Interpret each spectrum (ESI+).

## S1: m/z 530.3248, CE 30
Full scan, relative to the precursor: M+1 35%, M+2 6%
389.3050;100 (C25H41O3+)
81.0705;28 (C6H9+)
102.1282;25 (C6H16N+)
67.0550;24 (C5H7+)
95.0860;23 (C7H11+)
93.0704;21 (C7H9+)
121.1014;16 (C9H13+)
69.0706;15 (C5H9+)
107.0859;14 (C8H11+)
79.0549;14 (C6H7+)
109.1015;12 (C8H13+)
119.0858;11 (C9H11+)
105.0703;11 (C8H9+)
91.0548;10 (C7H7+)
83.0862;10 (C6H11+)
133.1013;8 (C10H13+)
135.1169;8 (C10H15+)
88.1127;7 (C5H14N+)
60.0816;6
57.0343;6 (C3H5O+)
131.0855;5 (C10H11+)
74.0970;5 (C4H12N+)
147.1167;5 (C11H15+)
145.1012;4 (C11H13+)
55.0550;4 (C4H7+)
85.1017;4
123.1170;4
161.1325;4
Assignment: [M+H]+ of LPE 22:4, C27H48NO7P (rule-based lipid annotation). Retention 4.5 min.

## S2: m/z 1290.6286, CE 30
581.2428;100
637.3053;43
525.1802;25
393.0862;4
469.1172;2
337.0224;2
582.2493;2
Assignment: Not annotated. Retention 4.5 min.

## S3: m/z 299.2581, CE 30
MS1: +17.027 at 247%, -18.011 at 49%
95.0860;100 (C7H11+)
97.1017;99 (C7H13+)
83.0862;89 (C6H11+)
69.0706;79 (C5H9+)
109.1015;70 (C8H13+)
81.0705;67 (C6H9+)
57.0707;54 (C4H9+)
123.1169;49 (C9H15+)
71.0862;45 (C5H11+)
127.0994;41
68.9378;39
111.1172;39 (C8H15+)
123.0807;35 (C8H11O+)
111.0443;32 (C6H7O2+)
147.1167;31 (C11H15+)
97.0651;29 (C6H9O+)
133.1013;28 (C10H13+)
113.0601;28 (C6H9O2+)
260.7452;26
125.0599;24 (C7H9O2+)
67.0549;24 (C5H7+)
121.1014;24 (C9H13+)
109.0652;23 (C7H9O+)
111.0808;23 (C7H11O+)
245.2264;22 (C18H29+ (loss of 3 H2O))
137.1326;21 (C10H17+)
161.1324;20 (C12H17+)
100.0762;19
Assignment: The ion is C18H35O3+. Retention 4.6 min.

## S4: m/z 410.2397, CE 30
102.1282;100
97.0654;41 (C6H9O+)
88.1127;35
60.0815;25
74.0971;25
124.9999;20
86.0970;20
101.0601;19 (C5H9O2+)
115.0756;16 (C6H11O2+)
59.0499;9 (C3H7O+)
123.0806;8 (C8H11O+)
99.0446;8 (C5H7O2+)
131.0701;8 (C6H11O3+)
95.0860;7 (C7H11+)
85.1019;6 (C6H13+)
87.1003;6
111.0808;6 (C7H11O+)
79.0548;5 (C6H7+)
57.0343;5 (C3H5O+)
67.0550;5 (C5H7+)
125.0594;5 (C7H9O2+)
71.0500;4 (C4H7O+)
113.0600;4 (C6H9O2+)
85.0654;4 (C5H9O+)
85.0289;4 (C4H5O2+)
99.0810;4 (C6H11O+)
219.9414;4
293.8014;4
Assignment: The ion is C18H36NO9+. Retention 4.6 min.

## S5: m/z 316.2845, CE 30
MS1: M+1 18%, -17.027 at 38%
102.1282;100
60.0816;53
88.1127;49
74.0971;48
83.0862;31 (C6H11+)
81.0706;29 (C6H9+)
111.0444;29 (C6H7O2+)
69.0706;28 (C5H9+)
97.1017;26 (C7H13+)
95.0861;26 (C7H11+)
109.1016;23 (C8H13+)
111.1172;15 (C8H15+)
97.0653;15 (C6H9O+)
245.2263;14 (C18H29+ (loss of H9NO3))
85.1018;14 (C6H13+)
121.1013;13 (C9H13+)
123.1170;12 (C9H15+)
57.0707;12 (C4H9+)
109.0652;12 (C7H9O+)
71.0863;11 (C5H11+)
173.1175;11 (C9H17O3+)
123.0807;10 (C8H11O+)
111.0808;9 (C7H11O+)
67.0550;8 (C5H7+)
137.0963;8 (C9H13O+)
147.1169;8 (C11H15+)
55.0551;8 (C4H7+)
99.0445;8 (C5H7O2+)
Assignment: The ion is C18H38NO3+. Retention 4.6 min.

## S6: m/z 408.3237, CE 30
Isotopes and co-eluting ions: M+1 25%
408.3238;100 (precursor)
86.0970;62 (C5H12N+)
125.0000;60 (C2H6O4P+)
184.0734;50 (C5H15NO4P+)
102.1282;27
60.0816;26 (C3H10N+)
97.0653;12
99.0446;6
88.1126;6
74.0971;6
101.0601;5
113.0601;4
85.1018;3
95.0859;3
109.0653;3
115.0758;3
57.0343;3
59.0500;2
55.0551;2 (C4H7+)
89.0603;2
73.0656;2
123.0807;2
131.0704;2
71.0737;2
57.0707;2 (C4H9+)
69.0706;2
71.0862;2 (C5H11+)
111.0807;1
Assignment: Tentative: Miltefosine (C21H47NO4P, [M]+), C(CC)CCCCCCCCCCCCCOP(=O)(O)OCC[N+](C)(C)C, or a close isomer. The spectrum does not place double bonds or branches. Belongs to Organonitrogen compounds. Retention 4.6 min.

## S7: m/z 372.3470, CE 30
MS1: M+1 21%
283.2631;100 (C18H35O2+ (loss of C4H11NO))
102.1282;21 (C6H16N+)
372.3471;14 (precursor)
74.0971;9 (C4H12N+)
88.1126;7 (C5H14N+)
60.0816;3
85.1017;2
Assignment: The ion is C22H46NO3+. Retention 4.6 min.

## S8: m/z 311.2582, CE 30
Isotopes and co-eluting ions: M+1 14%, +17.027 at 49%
169.1223;100 (C10H17O2+)
109.1016;85 (C8H13+)
95.0860;85 (C7H11+)
81.0705;78 (C6H9+)
57.0707;64 (C4H9+)
127.1120;64 (C8H15O+)
67.0550;52 (C5H7+)
123.1170;47 (C9H15+)
279.2318;38 (C18H31O2+ (loss of CH4O))
135.1170;29 (C10H15+)
155.1430;20 (C10H19O+)
121.1014;20 (C9H13+)
69.0706;19 (C5H9+)
137.1325;18 (C10H17+)
83.0862;17 (C6H11+)
123.0806;14 (C8H11O+)
149.1324;14 (C11H17+)
153.1273;14 (C10H17O+)
97.0654;14 (C6H9O+)
97.1017;13 (C7H13+)
137.0961;12 (C9H13O+)
173.1322;12
99.0809;11 (C6H11O+)
111.0808;11 (C7H11O+)
147.1169;11 (C11H15+)
107.0860;11 (C8H11+)
151.1482;10 (C11H19+)
123.0420;10
Assignment: The ion is C19H35O3+. Class: Fatty Acyls. Retention 4.7 min.

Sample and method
Organism or sample type: Homo sapiens
MS platform: Thermo Q Exactive Orbitrap
Extract: methanol/MTBE/water lipid extraction (upper MTBE phase)
Material: pancreatic cancer cells
Strain: MiaPaCa-2
Run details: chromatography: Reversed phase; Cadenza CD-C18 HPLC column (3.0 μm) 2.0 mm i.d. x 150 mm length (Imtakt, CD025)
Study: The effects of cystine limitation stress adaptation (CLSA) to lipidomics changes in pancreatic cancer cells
